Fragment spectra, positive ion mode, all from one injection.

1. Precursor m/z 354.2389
116.071   153 C5H10NO2+
126.055   55 C6H8NO2+
167.154   999 C10H19N2+
168.158   67
195.149   878 C11H19N2O+
196.153   65
211.144   151 C11H19N2O2+
211.181   91 C12H23N2O+
213.124   42 C10H17N2O3+
223.144   807 C12H19N2O2+
241.119   55 C11H17N2O4+
257.186   194 C13H25N2O3+ (loss of C5H7NO)
308.900   46
354.239   230 C18H32N3O4+ (precursor)
Annotation: Ion C18H32N3O4+, likely [M+H]+ of C18H31N3O4; structure open. Estimated probability 0.90. It comes off at 2.9 min.

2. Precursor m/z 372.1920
116.071   43 C5H10NO2+
120.081   43 C8H10N+
128.071   216 C6H10NO2+
132.081   254 C9H10N+
201.139   999 C13H17N2+
202.142   73
213.124   77 C10H17N2O3+
229.134   510 C14H17N2O+
230.137   46
257.129   561 C15H17N2O2+
258.132   49
275.139   286 C15H19N2O3+ (loss of C5H7NO)
372.192   90 C20H26N3O4+ (precursor)
Annotation: Ion C20H26N3O4+, likely [M+H]+ of C20H25N3O4; structure open. Estimated probability 0.98. It comes off at 2.9 min.

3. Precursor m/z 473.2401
130.065   62 C9H8N+
141.102   106 C7H13N2O+
148.061   202 C5H10NO4+
156.081   106 C11H10N+
158.097   999 C11H12N+
159.100   62
185.108   627 C12H13N2+
196.076   316 C13H10NO+
213.102   103 C13H13N2O+
243.134   78 C11H19N2O4+
253.119   163 C12H17N2O4+
261.145   122 C11H21N2O5+
271.129   189 C12H19N2O5+
298.192   676 C18H24N3O+
299.124   182 C13H19N2O6+
299.195   79
309.160   62 C19H21N2O2+
326.187   177 C19H24N3O2+
Annotation: Ion C24H33N4O6+, likely [M+H]+ of C24H32N4O6; structure open. Estimated probability 0.98. It comes off at 2.9 min.

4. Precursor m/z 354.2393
167.154   999 C10H19N2+
168.158   58
195.149   663 C11H19N2O+
196.153   43
201.124   106 C9H17N2O3+
223.144   837 C12H19N2O2+
224.148   66
257.186   367 C13H25N2O3+ (loss of C5H7NO)
354.239   294 C18H32N3O4+ (precursor)
Annotation: Ion C18H32N3O4+, likely [M+H]+ of C18H31N3O4; structure open. Estimated probability 0.92. It comes off at 3.1 min.

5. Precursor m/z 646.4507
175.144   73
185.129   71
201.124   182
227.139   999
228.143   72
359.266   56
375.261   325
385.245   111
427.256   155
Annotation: Unassigned. It comes off at 3.0 min.

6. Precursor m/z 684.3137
243.080   29
315.064   34
397.130   31
407.175   39
414.157   170
423.222   23
425.185   73
442.187   58
468.168   39 C24H24F2N5OS+
480.167   26 C25H24F2N5OS+
483.243   32
496.162   172 C25H24F2N5O2S+
497.164   25
583.343   64
584.347   46 C34H44N6O3+•
666.304   108 C34H42F2N7O3S+ (loss of H2O)
667.307   26
684.314   999 C34H44F2N7O4S+ (precursor)
Annotation: Best formula C34H43F2N7O4S as [M+H]+; not identified further. It comes off at 2.9 min.

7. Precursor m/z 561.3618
116.071   52
129.102   46
144.102   54 C7H14NO2+
165.102   49 C9H13N2O+
183.113   72 C9H15N2O2+
201.124   688 C9H17N2O3+
243.134   999 C11H19N2O4+
244.138   50
245.129   67
300.087   116
319.235   531 C14H31N4O4+
320.238   49
361.245   90 C16H33N4O5+
401.240   142 C18H33N4O6+
429.250   99
443.251   131 C20H35N4O7+
447.261   172
561.361   773 C25H49N6O8+ (precursor)
Annotation: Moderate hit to deferoxamine, CC(=O)N(O)CCCCCNC(=O)CCC(=O)N(O)CCCCCNC(=O)CCC(=O)N(O)CCCCCN; C25H48N6O8 as [M+H]+. The formula is firmer than the structure. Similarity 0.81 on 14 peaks. It comes off at 2.7 min.

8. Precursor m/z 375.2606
100.039   58 C4H6NO2+
102.092   44 C5H12NO+
154.087   76 C8H12NO2+
165.102   69 C9H13N2O+
175.144   331 C8H19N2O2+
201.124   999 C9H17N2O3+
202.127   61
257.150   111 C12H21N2O4+
375.261   117 C17H35N4O5+ (precursor)
Annotation: Ion C17H35N4O5+, likely [M+H]+ of C17H34N4O5; structure open. Estimated probability 0.98. It comes off at 3.0 min.
Candidates for C17H34N4O5 [M+H]+, with the chance of each: CCC(=O)N(O)CCCCCNC(=O)CCC(=O)N(O)CCCCCN (in silico): 19%; none of these: 81%

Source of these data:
Source: Flavobacterium sp. FV08
Instrument: Q Exactive
Study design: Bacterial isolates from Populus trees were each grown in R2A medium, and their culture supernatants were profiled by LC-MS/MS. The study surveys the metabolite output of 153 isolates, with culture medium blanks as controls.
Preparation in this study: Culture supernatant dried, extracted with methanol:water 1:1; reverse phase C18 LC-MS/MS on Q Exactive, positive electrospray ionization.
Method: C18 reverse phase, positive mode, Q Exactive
Material: culture supernatant
Extract: methanol-water (1:1)
Medium: R2A
Strain: Flavobacterium sp. FV08
Dataset: Populus trees 153 microbial isolates
